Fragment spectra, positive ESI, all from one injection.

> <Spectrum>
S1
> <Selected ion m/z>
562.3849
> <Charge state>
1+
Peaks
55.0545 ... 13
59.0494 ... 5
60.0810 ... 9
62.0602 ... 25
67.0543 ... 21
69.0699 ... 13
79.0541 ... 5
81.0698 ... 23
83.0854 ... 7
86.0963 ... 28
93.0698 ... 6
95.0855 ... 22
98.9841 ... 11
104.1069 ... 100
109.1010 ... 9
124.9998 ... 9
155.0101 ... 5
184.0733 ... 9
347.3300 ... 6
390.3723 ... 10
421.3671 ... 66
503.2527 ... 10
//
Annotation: The ion is C29H57NO7P+. Class: Glycerophospholipids. Observed at 3.2 min.
Fragment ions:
  55.0545 C4H7+
  59.0494 C3H7O+
  60.0810 C3H10N+
  62.0602 C2H8NO+
  67.0543 C5H7+
  69.0699 C5H9+
  79.0541 C6H7+
  81.0698 C6H9+
  83.0854 C6H11+
  86.0963 C5H12N+
  93.0698 C7H9+
  95.0855 C7H11+
  98.9841 H4O4P+
  104.1069 C5H14NO+
  109.1010 C8H13+
  124.9998 C2H6O4P+
  155.0101 C3H8O5P+
  184.0733 C5H15NO4P+
  347.3300 C24H43O+
  390.3723 C26H48NO+
  421.3671 C27H49O3+

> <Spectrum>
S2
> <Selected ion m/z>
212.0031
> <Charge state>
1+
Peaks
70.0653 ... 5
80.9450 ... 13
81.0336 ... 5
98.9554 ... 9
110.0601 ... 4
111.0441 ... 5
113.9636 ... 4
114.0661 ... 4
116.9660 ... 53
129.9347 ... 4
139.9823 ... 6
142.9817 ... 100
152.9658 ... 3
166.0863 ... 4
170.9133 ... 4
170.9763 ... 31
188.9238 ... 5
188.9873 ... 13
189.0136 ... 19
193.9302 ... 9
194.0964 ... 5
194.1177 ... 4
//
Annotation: Not annotated. Observed at 6.7 min.

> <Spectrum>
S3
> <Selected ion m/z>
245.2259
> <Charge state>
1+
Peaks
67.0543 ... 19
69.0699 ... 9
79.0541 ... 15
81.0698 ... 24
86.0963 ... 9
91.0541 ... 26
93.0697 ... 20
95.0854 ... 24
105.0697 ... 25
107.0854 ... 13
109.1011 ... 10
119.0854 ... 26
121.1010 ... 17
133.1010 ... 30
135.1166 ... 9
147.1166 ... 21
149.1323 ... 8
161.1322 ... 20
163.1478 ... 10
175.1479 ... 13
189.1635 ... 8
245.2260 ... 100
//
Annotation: The ion is best explained as C18H29+. Observed at 3.5 min.
Fragment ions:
  67.0543 C5H7+
  69.0699 C5H9+
  79.0541 C6H7+
  81.0698 C6H9+
  91.0541 C7H7+
  93.0697 C7H9+
  95.0854 C7H11+
  105.0697 C8H9+
  107.0854 C8H11+
  109.1011 C8H13+
  119.0854 C9H11+
  121.1010 C9H13+
  133.1010 C10H13+
  135.1166 C10H15+
  147.1166 C11H15+ loss of C7H14
  149.1323 C11H17+ loss of C7H12
  161.1322 C12H17+ loss of C6H12
  163.1478 C12H19+ loss of C6H10
  175.1479 C13H19+ loss of C5H10
  189.1635 C14H21+ loss of C4H8
  245.2260 C18H29+ precursor

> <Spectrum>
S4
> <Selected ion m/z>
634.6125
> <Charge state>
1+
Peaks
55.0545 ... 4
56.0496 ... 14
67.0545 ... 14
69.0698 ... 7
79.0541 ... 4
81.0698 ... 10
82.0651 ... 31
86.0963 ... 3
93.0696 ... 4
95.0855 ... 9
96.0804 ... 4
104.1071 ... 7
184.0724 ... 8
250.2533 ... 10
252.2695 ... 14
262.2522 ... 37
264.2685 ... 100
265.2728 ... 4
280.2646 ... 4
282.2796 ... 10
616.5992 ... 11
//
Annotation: Cer 41:2;O2, C41H79NO3, [M+H]+; ceramide by its class-specific fragments. Observed at 5.0 min.
Fragment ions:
  55.0545 C4H7+
  56.0496 C3H6N+
  67.0545 C5H7+
  69.0698 C5H9+
  81.0698 C6H9+
  82.0651 C5H8N+
  95.0855 C7H11+
  96.0804 C6H10N+
  250.2533 C17H32N+
  262.2522 C18H32N+
  264.2685 C18H34N+
  282.2796 C18H36NO+

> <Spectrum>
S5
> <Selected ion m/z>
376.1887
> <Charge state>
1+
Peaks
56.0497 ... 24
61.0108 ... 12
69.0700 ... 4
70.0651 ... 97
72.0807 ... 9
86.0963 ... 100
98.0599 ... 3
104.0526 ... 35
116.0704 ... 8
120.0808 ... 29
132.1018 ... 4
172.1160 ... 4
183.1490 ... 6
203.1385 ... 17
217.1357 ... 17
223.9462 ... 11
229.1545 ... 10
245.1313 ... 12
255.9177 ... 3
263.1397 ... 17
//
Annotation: Likely formula C16H29N3O5S ([M+H]+, ion C16H30N3O5S+). Class: Carboxylic acids and derivatives. Observed at 2.4 min.
Fragment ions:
  56.0497 C3H6N+
  61.0108 C2H5S+
  70.0651 C4H8N+
  72.0807 C4H10N+
  86.0963 C5H12N+
  104.0526 C4H10NS+
  116.0704 C5H10NO2+
  120.0808 C8H10N+
  132.1018 C6H14NO2+
  172.1160 C9H18NS+
  183.1490 C10H19N2O+
  203.1385 C9H19N2O3+
  217.1357 C10H21N2OS+
  229.1545 C11H21N2O3+
  245.1313 C11H21N2O2S+
Candidates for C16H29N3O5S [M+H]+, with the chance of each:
  CCC(C)C(NC(=O)C(CCSC)NC(C)=O)C(=O)NC(C)C(=O)O (in silico), p=0.17
  something else, p=0.83

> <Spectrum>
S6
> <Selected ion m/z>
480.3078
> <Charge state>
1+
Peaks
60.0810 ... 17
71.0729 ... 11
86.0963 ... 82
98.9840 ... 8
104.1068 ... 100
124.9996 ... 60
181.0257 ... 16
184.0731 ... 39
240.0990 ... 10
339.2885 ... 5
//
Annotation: LPC 15:1, C23H46NO7P, [M+H]+; lysophosphatidylcholine by its class-specific fragments. The chain is known only by its carbons and double bonds. Observed at 3.1 min.
Fragment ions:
  60.0810 C3H10N+
  86.0963 C5H12N+
  98.9840 H4O4P+
  104.1068 C5H14NO+
  124.9996 C2H6O4P+
  181.0257 C5H10O5P+
  184.0731 C5H15NO4P+
  240.0990 C8H19NO5P+
  339.2885 C21H39O3+

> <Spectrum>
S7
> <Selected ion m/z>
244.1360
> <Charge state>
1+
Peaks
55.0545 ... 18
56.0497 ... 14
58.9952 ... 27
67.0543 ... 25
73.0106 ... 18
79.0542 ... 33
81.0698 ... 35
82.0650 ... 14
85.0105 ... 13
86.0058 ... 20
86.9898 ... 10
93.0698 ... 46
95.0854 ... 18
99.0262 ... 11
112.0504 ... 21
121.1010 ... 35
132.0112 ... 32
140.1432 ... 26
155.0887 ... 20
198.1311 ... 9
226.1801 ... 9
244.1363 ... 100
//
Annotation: The ion is C12H22NO2S+. Class: Carboxylic acids and derivatives. Observed at 2.6 min.
Fragment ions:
  55.0545 C4H7+
  56.0497 C3H6N+
  58.9952 C2H3S+
  67.0543 C5H7+
  73.0106 C3H5S+
  79.0542 C6H7+
  81.0698 C6H9+
  82.0650 C5H8N+
  85.0105 C4H5S+
  86.0058 C3H4NS+
  86.9898 C3H3OS+
  93.0698 C7H9+
  95.0854 C7H11+
  99.0262 C5H7S+
  121.1010 C9H13+
  132.0112 C4H6NO2S+
  140.1432 C9H18N+
  155.0887 C9H15S+ loss of C3H7NO2
  198.1311 C11H20NS+ loss of CH2O2
  244.1363 C12H22NO2S+ precursor

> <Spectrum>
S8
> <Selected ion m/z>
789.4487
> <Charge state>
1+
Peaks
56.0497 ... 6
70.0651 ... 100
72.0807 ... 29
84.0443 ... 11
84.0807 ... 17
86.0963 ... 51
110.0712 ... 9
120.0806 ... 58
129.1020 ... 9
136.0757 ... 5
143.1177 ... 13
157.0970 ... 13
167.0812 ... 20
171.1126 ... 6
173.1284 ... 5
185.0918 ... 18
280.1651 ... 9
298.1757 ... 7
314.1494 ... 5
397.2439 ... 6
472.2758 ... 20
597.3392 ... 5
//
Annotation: Likely formula C38H60N8O10 ([M+H]+, ion C38H61N8O10+). Class: Polypeptides. Observed at 2.4 min.
Fragment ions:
  56.0497 C3H6N+
  70.0651 C4H8N+
  72.0807 C4H10N+
  84.0443 C4H6NO+
  84.0807 C5H10N+
  86.0963 C5H12N+
  110.0712 C5H8N3+
  120.0806 C8H10N+
  129.1020 C6H13N2O+
  136.0757 C8H10NO+
  143.1177 C7H15N2O+
  157.0970 C7H13N2O2+
  167.0812 C8H11N2O2+
  171.1126 C8H15N2O2+
  173.1284 C8H17N2O2+
  185.0918 C8H13N2O3+
  280.1651 C14H22N3O3+
  298.1757 C14H24N3O4+
  314.1494 C17H20N3O3+
  472.2758 C21H38N5O7+

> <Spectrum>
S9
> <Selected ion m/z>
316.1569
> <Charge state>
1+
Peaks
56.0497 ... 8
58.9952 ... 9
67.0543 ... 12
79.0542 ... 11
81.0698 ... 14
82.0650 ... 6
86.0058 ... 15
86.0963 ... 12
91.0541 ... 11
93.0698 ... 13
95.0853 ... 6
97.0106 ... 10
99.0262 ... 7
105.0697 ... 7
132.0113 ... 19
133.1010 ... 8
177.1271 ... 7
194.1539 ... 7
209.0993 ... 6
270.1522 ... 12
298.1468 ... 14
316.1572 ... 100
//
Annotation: Likely formula C15H25NO4S ([M+H]+, ion C15H26NO4S+). Class: Carboxylic acids and derivatives. Observed at 2.5 min.
Fragment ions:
  56.0497 C3H6N+
  58.9952 C2H3S+
  67.0543 C5H7+
  79.0542 C6H7+
  81.0698 C6H9+
  82.0650 C5H8N+
  86.0058 C3H4NS+
  86.0963 C5H12N+
  91.0541 C7H7+
  93.0698 C7H9+
  95.0853 C7H11+
  97.0106 C5H5S+
  99.0262 C5H7S+
  105.0697 C8H9+
  132.0113 C4H6NO2S+
  133.1010 C10H13+
  177.1271 C12H17O+
  194.1539 C12H20NO+
  209.0993 C12H17OS+
  270.1522 C14H24NO2S+ loss of CH2O2
  298.1468 C15H24NO3S+ loss of H2O
  316.1572 C15H26NO4S+ precursor
Candidates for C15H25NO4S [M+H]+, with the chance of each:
  O=C(O)CCCCCCC=CCCC1NC(C(=O)O)CS1 (in silico), p=0.13
  something else, p=0.87

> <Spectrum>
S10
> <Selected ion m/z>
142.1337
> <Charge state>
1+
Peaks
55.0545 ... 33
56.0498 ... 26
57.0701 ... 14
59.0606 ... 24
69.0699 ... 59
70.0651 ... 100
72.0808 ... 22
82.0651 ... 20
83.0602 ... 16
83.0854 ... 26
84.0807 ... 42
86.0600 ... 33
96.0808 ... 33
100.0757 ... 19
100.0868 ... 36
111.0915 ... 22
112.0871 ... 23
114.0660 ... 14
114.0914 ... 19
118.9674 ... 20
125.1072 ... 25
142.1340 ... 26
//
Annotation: The ion is C7H16N3+. Observed at 4.3 min.
Fragment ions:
  55.0545 C4H7+ loss of C3H9N3
  56.0498 C3H6N+ loss of C4H10N2
  57.0701 C4H9+ loss of C3H7N3
  59.0606 C2H7N2+ loss of C5H9N
  69.0699 C5H9+ loss of C2H7N3
  70.0651 C4H8N+ loss of C3H8N2
  72.0808 C4H10N+ loss of C3H6N2
  82.0651 C5H8N+ loss of C2H8N2
  83.0602 C4H7N2+ loss of C3H9N
  83.0854 C6H11+ loss of CH5N3
  84.0807 C5H10N+ loss of C2H6N2
  96.0808 C6H10N+ loss of CH6N2
  100.0868 C4H10N3+ loss of C3H6
  111.0915 C6H11N2+ loss of CH5N
  112.0871 C5H10N3+ loss of C2H6
  125.1072 C7H13N2+ loss of NH3
  142.1340 C7H16N3+ precursor

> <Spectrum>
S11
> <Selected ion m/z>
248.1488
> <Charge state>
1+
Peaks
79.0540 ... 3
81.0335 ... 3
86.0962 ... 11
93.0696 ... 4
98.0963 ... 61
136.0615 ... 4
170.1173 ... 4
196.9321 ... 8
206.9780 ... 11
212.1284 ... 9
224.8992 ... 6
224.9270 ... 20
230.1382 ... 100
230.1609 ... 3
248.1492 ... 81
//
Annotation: Likely formula C11H21NO5 ([M+H]+, ion C11H22NO5+). Observed at 7.3 min.
Fragment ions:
  86.0962 C5H12N+
  98.0963 C6H12N+
  212.1284 C11H18NO3+ loss of 2 H2O
  230.1382 C11H20NO4+ loss of H2O
  248.1492 C11H22NO5+ precursor
Candidates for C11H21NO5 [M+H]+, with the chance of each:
  OCC1OC(O)(CN2CCCCC2)C(O)C1O, p=0.28
  2-(piperidin-1-ylmethyl)oxane-2,3,4,5-tetrol, OC1COC(O)(CN2CCCCC2)C(O)C1O, p=0.12
  OCC1(O)OC(CN2CCCCC2)C(O)C1O, p=0.06
  OC1OC(CN2CCCCC2)C(O)C(O)C1O (in silico), p=0.04
  something else, p=0.50

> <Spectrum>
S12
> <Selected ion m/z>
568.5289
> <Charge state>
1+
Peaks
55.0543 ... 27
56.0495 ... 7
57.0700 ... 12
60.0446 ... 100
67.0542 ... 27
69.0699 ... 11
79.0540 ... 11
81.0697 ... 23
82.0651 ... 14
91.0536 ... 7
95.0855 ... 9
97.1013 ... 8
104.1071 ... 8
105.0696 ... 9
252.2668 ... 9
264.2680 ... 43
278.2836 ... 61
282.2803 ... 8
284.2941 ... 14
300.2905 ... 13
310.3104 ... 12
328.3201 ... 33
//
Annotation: The ion is C35H70NO4+. Observed at 4.1 min.
Fragment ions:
  55.0543 C4H7+
  56.0495 C3H6N+
  57.0700 C4H9+
  60.0446 C2H6NO+
  67.0542 C5H7+
  69.0699 C5H9+
  79.0540 C6H7+
  81.0697 C6H9+
  82.0651 C5H8N+
  91.0536 C7H7+
  95.0855 C7H11+
  97.1013 C7H13+
  104.1071 C5H14NO+
  105.0696 C8H9+
  264.2680 C18H34N+
  278.2836 C19H36N+
  284.2941 C18H38NO+
  310.3104 C20H40NO+
  328.3201 C20H42NO2+

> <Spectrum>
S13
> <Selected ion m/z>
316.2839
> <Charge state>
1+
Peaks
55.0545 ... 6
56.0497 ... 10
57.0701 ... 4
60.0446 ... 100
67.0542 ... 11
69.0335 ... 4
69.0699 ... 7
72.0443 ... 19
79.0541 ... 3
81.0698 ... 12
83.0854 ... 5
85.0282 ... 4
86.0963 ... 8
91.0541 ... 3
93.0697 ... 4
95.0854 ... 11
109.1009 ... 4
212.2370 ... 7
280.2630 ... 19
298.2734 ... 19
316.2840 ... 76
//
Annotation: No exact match. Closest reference: Cer 20:0;O3 ([M+H]+ 360.3108), shifted by -44.0262 (-C2H4O). Likely C18H37NO3, observed as [M+H]+. The link is tentative. Observed at 2.7 min.
Fragment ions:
  55.0545 C4H7+
  56.0497 C3H6N+
  57.0701 C4H9+
  60.0446 C2H6NO+
  67.0542 C5H7+
  69.0699 C5H9+
  72.0443 C3H6NO+
  79.0541 C6H7+
  81.0698 C6H9+
  83.0854 C6H11+
  91.0541 C7H7+
  93.0697 C7H9+
  95.0854 C7H11+
  109.1009 C8H13+
  280.2630 C18H34NO+ loss of 2 H2O
  298.2734 C18H36NO2+ loss of H2O
  316.2840 C18H38NO3+ precursor

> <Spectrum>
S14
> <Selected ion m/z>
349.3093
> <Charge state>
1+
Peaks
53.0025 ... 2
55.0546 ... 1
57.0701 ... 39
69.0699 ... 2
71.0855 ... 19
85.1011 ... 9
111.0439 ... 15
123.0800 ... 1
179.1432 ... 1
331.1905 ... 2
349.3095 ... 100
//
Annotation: The ion is C23H41O2+. Observed at 3.4 min.
Fragment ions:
  53.0025 C3HO+
  57.0701 C4H9+
  69.0699 C5H9+
  71.0855 C5H11+
  85.1011 C6H13+
  111.0439 C6H7O2+
  349.3095 C23H41O2+ precursor

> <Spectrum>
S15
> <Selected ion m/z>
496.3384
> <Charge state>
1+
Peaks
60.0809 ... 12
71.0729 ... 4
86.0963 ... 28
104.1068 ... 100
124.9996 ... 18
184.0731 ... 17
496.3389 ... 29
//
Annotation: [M]+ of LPC 16:0, C24H51NO7P; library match, given at the level the spectrum supports. Class: lysophosphatidylcholine. Observed at 2.8 min.
Fragment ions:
  60.0809 C3H10N+
  86.0963 C5H12N+
  104.1068 C5H14NO+
  124.9996 C2H6O4P+
  184.0731 C5H15NO4P+
  496.3389 C24H51NO7P+ precursor

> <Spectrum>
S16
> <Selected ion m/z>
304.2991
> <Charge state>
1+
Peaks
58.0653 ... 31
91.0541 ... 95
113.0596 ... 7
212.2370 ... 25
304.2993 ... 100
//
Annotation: The ion is C21H38N+. Class: Benzene and substituted derivatives. Observed at 2.9 min.
Fragment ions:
  58.0653 C3H8N+
  91.0541 C7H7+
  212.2370 C14H30N+ loss of C7H8
  304.2993 C21H38N+ precursor

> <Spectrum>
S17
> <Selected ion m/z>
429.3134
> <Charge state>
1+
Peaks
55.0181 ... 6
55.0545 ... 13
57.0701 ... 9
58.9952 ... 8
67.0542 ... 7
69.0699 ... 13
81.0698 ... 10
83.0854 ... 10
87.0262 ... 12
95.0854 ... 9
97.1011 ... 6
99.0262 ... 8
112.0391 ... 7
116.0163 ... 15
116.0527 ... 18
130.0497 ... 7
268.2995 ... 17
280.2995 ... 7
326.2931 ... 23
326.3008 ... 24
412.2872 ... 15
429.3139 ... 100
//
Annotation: Ion formula probably C23H45N2O3S+. Observed at 3.3 min.
Fragment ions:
  55.0181 C3H3O+
  55.0545 C4H7+
  57.0701 C4H9+
  58.9952 C2H3S+
  67.0542 C5H7+
  69.0699 C5H9+
  81.0698 C6H9+
  83.0854 C6H11+
  87.0262 C4H7S+
  95.0854 C7H11+
  97.1011 C7H13+
  99.0262 C5H7S+
  112.0391 C5H6NO2+
  116.0163 C4H6NOS+
  116.0527 C5H10NS+
  130.0497 C5H8NO3+
  268.2995 C18H38N+
  280.2995 C19H38N+
  412.2872 C23H42NO3S+ loss of NH3
  429.3139 C23H45N2O3S+ precursor
Candidates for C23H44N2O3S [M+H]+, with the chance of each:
  CCCCCCCCCCCCCCCCCC1NC(C(=O)NCC(=O)O)CS1 (in silico), p=0.12
  something else, p=0.88

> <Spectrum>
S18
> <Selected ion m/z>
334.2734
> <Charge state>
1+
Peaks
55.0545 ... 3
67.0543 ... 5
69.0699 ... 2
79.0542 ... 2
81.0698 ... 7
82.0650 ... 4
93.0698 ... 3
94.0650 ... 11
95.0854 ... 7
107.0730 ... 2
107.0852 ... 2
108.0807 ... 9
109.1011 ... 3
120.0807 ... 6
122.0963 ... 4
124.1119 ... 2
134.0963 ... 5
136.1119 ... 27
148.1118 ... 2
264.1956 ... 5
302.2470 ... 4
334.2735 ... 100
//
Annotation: The ion is C21H36NO2+. Observed at 3.3 min.
Fragment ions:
  55.0545 C4H7+
  67.0543 C5H7+
  69.0699 C5H9+
  79.0542 C6H7+
  81.0698 C6H9+
  82.0650 C5H8N+
  93.0698 C7H9+
  94.0650 C6H8N+
  95.0854 C7H11+
  107.0852 C8H11+
  108.0807 C7H10N+
  109.1011 C8H13+
  120.0807 C8H10N+
  122.0963 C8H12N+
  124.1119 C8H14N+
  134.0963 C9H12N+
  136.1119 C9H14N+
  148.1118 C10H14N+
  264.1956 C16H26NO2+ loss of C5H10
  302.2470 C20H32NO+ loss of CH4O
  334.2735 C21H36NO2+ precursor

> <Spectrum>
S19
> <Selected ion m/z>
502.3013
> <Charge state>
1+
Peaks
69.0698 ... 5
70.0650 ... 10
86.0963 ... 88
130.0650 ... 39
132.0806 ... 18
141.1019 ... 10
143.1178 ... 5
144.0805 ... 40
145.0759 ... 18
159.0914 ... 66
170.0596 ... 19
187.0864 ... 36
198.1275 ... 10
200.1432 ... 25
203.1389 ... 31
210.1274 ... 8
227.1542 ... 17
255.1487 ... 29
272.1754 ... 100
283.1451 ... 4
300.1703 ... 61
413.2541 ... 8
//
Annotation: Likely formula C26H39N5O5 ([M+H]+, ion C26H40N5O5+). Class: Polypeptides. Observed at 2.5 min.
Fragment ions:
  69.0698 C5H9+
  70.0650 C4H8N+
  86.0963 C5H12N+
  130.0650 C9H8N+
  132.0806 C9H10N+
  141.1019 C7H13N2O+
  143.1178 C7H15N2O+
  144.0805 C10H10N+
  145.0759 C9H9N2+
  159.0914 C10H11N2+
  170.0596 C11H8NO+
  187.0864 C11H11N2O+
  198.1275 C14H16N+
  200.1432 C14H18N+
  203.1389 C9H19N2O3+
  210.1274 C15H16N+
  227.1542 C15H19N2+
  255.1487 C16H19N2O+
  272.1754 C16H22N3O+
  300.1703 C17H22N3O2+
  413.2541 C23H33N4O3+ loss of C3H7NO2
Candidates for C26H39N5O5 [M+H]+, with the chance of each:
  CCC(C)C(NC(=O)C(N)Cc1c[nH]c2ccccc12)C(=O)NC(CC(C)C)C(=O)NC(C)C(=O)O (in silico), p=0.07
  CCC(C)C(NC(=O)C(N)Cc1c[nH]c2ccccc12)C(=O)NC(C(=O)NC(C)C(=O)O)C(C)CC (in silico), p=0.04
  something else, p=0.89

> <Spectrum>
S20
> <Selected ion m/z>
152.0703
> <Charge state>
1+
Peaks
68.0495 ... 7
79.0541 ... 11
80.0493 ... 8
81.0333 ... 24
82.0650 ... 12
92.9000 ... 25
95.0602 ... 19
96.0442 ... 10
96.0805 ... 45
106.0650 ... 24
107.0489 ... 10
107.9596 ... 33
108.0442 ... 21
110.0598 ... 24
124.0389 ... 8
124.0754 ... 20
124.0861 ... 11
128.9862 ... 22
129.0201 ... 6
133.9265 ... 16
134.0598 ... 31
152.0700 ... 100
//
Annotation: The ion is C8H10NO2+. Observed at 7.4 min.
Fragment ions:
  68.0495 C4H6N+ loss of C4H4O2
  79.0541 C6H7+ loss of C2H3NO2
  80.0493 C5H6N+ loss of C3H4O2
  81.0333 C5H5O+ loss of C3H5NO
  82.0650 C5H8N+ loss of C3H2O2
  96.0442 C5H6NO+ loss of C3H4O
  96.0805 C6H10N+ loss of C2O2
  106.0650 C7H8N+ loss of CH2O2
  107.0489 C7H7O+ loss of CH3NO
  108.0442 C6H6NO+ loss of C2H4O
  110.0598 C6H8NO+ loss of C2H2O
  124.0389 C6H6NO2+ loss of C2H4
  124.0754 C7H10NO+ loss of CO
  134.0598 C8H8NO+ loss of H2O
  152.0700 C8H10NO2+ precursor

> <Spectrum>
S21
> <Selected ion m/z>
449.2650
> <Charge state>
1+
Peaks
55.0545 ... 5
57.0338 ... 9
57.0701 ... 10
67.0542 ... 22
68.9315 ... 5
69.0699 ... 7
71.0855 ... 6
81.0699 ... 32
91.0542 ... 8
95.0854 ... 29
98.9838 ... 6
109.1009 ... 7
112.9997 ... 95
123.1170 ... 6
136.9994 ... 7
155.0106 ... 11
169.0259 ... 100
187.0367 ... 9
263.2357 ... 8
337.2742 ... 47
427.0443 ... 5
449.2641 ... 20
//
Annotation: Likely formula C22H41O7P ([M+H]+, ion C22H42O7P+). Observed at 4.2 min.
Fragment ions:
  55.0545 C4H7+
  57.0338 C3H5O+
  57.0701 C4H9+
  67.0542 C5H7+
  69.0699 C5H9+
  71.0855 C5H11+
  81.0699 C6H9+
  91.0542 C7H7+
  95.0854 C7H11+
  98.9838 H4O4P+
  109.1009 C8H13+
  112.9997 CH6O4P+
  123.1170 C9H15+
  136.9994 C3H6O4P+
  155.0106 C3H8O5P+
  169.0259 C4H10O5P+
  187.0367 C4H12O6P+
  263.2357 C18H31O+
  337.2742 C21H37O3+
  449.2641 C22H42O7P+ precursor
Candidates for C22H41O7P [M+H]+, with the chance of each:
  CCCCCC=CCC=CCCCCCCCC(=O)OCC(O)COP(=O)(O)OC, p=0.50
  CCCCCC=CCC=CCCCCCCCC(=O)OC(CO)COP(=O)(O)OC (in silico), p=0.04
  something else, p=0.46

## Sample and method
Source: Mus musculus
Instrument: Q Exactive
Preparation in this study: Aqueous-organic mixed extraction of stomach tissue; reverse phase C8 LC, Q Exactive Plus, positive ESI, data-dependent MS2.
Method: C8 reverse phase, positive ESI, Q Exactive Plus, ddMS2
Material: stomach tissue
Study: Mice GIMap Stomach Positive
MassIVE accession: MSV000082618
